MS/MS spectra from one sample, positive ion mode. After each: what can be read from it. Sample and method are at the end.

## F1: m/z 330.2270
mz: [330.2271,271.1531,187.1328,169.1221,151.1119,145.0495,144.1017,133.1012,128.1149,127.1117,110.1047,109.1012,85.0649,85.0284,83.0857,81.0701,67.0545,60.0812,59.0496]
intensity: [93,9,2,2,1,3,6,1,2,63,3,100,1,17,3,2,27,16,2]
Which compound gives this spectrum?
Ion C17H32NO5+, likely [M+H]+ of C17H31NO5; structure open. tR 3.6 min.

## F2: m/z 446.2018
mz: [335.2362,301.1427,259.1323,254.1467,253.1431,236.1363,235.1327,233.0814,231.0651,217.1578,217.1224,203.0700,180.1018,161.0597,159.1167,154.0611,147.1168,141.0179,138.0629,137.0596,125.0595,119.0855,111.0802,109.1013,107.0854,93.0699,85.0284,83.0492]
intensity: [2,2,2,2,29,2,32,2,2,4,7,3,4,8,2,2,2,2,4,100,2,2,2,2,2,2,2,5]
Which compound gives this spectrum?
Ion C20H32NO10+, likely [M+NH4]+ of C20H28O10; structure open. tR 3.6 min.

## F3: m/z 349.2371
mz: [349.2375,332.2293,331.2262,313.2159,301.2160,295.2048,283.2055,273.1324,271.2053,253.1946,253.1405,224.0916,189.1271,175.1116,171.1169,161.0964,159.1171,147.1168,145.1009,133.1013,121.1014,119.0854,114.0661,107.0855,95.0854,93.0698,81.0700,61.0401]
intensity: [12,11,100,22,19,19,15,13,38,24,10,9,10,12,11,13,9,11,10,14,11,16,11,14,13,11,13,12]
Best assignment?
Composition C21H33O4+; not identified further. Class: Steroids and steroid derivatives. tR 3.6 min.

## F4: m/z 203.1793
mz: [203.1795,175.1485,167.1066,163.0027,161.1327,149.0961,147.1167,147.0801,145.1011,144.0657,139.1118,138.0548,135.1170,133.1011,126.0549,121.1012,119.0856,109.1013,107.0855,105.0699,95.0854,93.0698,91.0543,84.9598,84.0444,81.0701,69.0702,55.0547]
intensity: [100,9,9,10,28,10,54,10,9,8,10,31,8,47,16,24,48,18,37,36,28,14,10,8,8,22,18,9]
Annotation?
Composition C15H23+; not identified further. tR 3.6 min.

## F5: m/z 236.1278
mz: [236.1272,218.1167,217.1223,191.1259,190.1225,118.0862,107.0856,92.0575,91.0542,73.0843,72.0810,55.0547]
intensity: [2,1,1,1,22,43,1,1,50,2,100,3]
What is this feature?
[M+H]+ of C13H17NO3; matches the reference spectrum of CC(C)C(NC(=O)Cc1ccccc1)C(=O)O. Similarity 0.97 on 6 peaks. tR 3.6 min.

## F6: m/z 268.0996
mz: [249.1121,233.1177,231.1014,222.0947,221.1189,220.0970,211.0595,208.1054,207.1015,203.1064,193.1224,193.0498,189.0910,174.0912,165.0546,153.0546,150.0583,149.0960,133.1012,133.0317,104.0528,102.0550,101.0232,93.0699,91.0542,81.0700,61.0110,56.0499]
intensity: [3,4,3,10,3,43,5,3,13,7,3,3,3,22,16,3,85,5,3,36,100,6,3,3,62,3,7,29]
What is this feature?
C13H17NO3S, [M+H]+, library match (level 2). SMILES CSCCC(NC(=O)Cc1ccccc1)C(=O)O. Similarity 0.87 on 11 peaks. tR 3.6 min.

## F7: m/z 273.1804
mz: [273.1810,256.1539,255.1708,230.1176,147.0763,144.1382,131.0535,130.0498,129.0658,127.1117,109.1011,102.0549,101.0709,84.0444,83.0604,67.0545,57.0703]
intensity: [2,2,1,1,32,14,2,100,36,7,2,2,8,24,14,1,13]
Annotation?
C13H24N2O4, [M+H]+, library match (level 2). SMILES CCCCCCCC(=O)NC(CCC(N)=O)C(=O)O. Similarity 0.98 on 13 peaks. tR 3.6 min.

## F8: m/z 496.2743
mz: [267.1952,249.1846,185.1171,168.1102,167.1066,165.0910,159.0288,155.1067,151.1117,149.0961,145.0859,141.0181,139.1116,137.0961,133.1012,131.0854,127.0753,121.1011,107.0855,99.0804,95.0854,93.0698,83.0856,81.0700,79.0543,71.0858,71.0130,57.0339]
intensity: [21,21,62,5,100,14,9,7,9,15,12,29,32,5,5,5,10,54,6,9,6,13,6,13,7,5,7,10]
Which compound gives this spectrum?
Ion C22H42NO11+, likely [M+NH4]+ of C22H38O11; structure open. tR 3.6 min.

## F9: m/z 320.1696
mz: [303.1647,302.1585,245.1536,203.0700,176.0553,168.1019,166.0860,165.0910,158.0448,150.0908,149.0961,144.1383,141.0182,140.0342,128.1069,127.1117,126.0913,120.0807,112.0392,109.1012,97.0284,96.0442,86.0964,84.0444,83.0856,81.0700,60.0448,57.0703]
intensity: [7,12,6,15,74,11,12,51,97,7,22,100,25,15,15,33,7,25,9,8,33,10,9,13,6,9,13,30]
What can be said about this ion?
Ion C14H26NO7+, likely [M+H]+ of C14H25NO7; structure open. tR 3.7 min.
Possible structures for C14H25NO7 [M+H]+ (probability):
- CCCCCCCC(=O)NC1OC(C(=O)O)C(O)C(O)C1O (in silico): 9%
- CCCCCCCC(=O)NC(=O)C1OC(O)C(O)C(O)C1O (in silico): 4%
- CCCCCCCC(=O)NC1C(O)OC(C(=O)O)C(O)C1O (in silico): 3%
- something else: 84%

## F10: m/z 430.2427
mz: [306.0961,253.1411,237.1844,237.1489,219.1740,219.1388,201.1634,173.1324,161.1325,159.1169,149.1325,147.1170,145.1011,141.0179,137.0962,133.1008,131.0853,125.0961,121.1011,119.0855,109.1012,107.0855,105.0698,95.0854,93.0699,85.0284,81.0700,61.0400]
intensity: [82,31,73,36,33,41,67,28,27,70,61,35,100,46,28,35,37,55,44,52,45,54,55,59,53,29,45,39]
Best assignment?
Ion C21H36NO8+, likely [M+NH4]+ of C21H32O8; structure open. tR 3.7 min.

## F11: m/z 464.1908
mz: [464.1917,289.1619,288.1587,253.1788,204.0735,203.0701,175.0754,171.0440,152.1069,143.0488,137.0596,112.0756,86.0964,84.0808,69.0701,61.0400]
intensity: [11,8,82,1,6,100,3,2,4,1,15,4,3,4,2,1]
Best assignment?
Ion C23H30NO9+, likely [M+H]+ of C23H29NO9; structure open. Class: Organooxygen compounds. tR 3.7 min.
Possible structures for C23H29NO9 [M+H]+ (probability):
- COc1cc(C=CC=CC(=O)N2CCCCC2)ccc1OC1OC(C(=O)O)C(O)C(O)C1O (in silico): 21%
- COc1ccc(C=CC=CC(=O)N2CCCCC2)cc1OC1OC(C(=O)O)C(O)C(O)C1O (in silico): 3%
- something else: 76%

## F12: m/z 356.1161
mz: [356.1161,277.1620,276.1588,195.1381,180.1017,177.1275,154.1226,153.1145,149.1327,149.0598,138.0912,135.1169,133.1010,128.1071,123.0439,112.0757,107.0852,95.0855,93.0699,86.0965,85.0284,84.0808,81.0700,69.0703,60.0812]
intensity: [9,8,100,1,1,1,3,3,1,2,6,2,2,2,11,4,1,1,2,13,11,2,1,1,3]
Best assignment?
Ion C16H22NO6S+, likely [M+H]+ of C16H21NO6S; structure open. Class: Organic sulfuric acids and derivatives. tR 3.7 min.
Possible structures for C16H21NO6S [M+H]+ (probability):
- O=C(C=CCCc1ccc(OS(=O)(=O)O)c(O)c1)N1CCCCC1 (in silico): 9%
- O=C(C=CCCc1ccc(O)c(OS(=O)(=O)O)c1)N1CCCCC1 (in silico): 6%
- something else: 85%

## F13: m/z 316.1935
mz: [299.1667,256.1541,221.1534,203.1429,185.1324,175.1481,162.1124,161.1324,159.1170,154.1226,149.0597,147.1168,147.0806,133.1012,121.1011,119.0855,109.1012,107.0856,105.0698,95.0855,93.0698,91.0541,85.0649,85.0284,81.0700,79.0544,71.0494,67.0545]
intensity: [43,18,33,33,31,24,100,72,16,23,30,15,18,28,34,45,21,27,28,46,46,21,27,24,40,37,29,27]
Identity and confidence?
Ion formula probably C16H30NO3S+. tR 3.7 min.

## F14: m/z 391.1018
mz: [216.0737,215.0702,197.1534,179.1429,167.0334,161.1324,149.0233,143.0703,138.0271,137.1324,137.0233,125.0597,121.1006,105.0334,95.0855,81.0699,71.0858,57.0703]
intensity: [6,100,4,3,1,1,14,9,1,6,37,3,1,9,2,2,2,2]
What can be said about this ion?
Composition C19H19O9+; not identified further. Class: Organooxygen compounds. tR 3.7 min.

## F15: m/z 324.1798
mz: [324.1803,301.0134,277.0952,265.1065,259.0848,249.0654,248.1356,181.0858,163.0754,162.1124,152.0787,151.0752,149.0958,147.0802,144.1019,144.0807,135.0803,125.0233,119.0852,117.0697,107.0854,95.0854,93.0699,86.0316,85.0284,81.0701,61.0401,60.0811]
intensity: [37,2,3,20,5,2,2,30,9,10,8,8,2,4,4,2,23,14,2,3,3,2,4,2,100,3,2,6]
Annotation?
Composition C17H26NO5+; not identified further. Class: Fatty Acyls. tR 3.7 min.

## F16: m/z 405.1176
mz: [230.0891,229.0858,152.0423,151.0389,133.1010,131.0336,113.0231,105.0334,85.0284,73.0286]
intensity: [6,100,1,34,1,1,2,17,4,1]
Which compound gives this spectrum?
Ion C20H21O9+, likely [M+H]+ of C20H20O9; structure open. tR 3.7 min.
Possible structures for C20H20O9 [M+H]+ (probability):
- COc1ccc(C(=O)c2ccccc2)c(OC2OC(C(=O)O)C(O)C(O)C2O)c1 (in silico): 20%
- something else: 80%

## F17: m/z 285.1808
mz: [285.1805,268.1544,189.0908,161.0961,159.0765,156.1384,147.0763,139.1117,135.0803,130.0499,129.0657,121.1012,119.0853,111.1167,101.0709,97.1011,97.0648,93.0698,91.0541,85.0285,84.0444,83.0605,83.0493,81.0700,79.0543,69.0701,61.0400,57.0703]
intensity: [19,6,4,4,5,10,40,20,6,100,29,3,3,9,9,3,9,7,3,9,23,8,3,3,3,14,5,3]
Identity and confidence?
Composition C14H25N2O4+; not identified further. Class: Carboxylic acids and derivatives. tR 3.7 min.

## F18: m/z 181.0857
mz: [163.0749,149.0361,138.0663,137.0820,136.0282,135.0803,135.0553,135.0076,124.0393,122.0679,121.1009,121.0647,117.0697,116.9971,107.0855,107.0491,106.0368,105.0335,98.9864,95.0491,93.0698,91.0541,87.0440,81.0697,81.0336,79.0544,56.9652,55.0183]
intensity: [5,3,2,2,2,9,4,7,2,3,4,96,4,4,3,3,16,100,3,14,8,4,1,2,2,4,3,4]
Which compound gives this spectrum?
Composition C10H13O3+; not identified further. tR 3.7 min.

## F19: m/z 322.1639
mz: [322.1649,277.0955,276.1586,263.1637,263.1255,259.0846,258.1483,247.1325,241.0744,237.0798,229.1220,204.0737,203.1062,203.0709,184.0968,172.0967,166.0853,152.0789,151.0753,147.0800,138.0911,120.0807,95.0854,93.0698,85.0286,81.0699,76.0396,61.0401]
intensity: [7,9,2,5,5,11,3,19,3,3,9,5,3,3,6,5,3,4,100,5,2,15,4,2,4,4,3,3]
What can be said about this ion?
Ion C17H24NO5+, likely [M+H]+ of C17H23NO5; structure open. Class: Carboxylic acids and derivatives. tR 3.7 min.
Possible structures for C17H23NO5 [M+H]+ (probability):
- Cc1c(O)cc2c(c1C)OC(C)(CCC(=O)NCC(=O)O)CC2 (in silico): 18%
- something else: 82%

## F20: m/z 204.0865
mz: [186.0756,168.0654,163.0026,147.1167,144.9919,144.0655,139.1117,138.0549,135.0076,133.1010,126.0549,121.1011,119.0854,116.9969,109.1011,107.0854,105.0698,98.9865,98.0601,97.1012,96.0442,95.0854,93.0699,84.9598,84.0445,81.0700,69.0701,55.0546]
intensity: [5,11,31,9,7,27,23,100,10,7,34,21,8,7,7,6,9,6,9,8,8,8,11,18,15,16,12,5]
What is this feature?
Composition C8H14NO5+; not identified further. Class: Organooxygen compounds. tR 3.7 min.

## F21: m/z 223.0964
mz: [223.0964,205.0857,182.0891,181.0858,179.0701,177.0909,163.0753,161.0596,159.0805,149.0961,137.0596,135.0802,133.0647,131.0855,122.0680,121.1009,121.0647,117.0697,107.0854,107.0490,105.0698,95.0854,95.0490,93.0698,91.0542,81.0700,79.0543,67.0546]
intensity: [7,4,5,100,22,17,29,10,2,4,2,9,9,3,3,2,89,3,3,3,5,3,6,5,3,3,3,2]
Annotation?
Composition C12H15O4+; not identified further. tR 3.7 min.

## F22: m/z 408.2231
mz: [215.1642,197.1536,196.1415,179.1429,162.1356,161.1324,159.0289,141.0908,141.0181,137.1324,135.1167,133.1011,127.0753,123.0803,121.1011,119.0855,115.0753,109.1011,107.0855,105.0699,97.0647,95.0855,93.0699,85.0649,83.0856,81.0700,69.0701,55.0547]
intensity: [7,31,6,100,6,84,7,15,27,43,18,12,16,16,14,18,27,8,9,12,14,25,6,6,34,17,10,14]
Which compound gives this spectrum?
Ion C18H34NO9+, likely [M+NH4]+ of C18H30O9; structure open. tR 3.7 min.

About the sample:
Organism: Homo sapiens
Mass spectrometer: Q Exactive
Method: C18 RP-UHPLC, positive mode, Q Exactive
Material: urine
Data set: IIN - Seed Urine Data
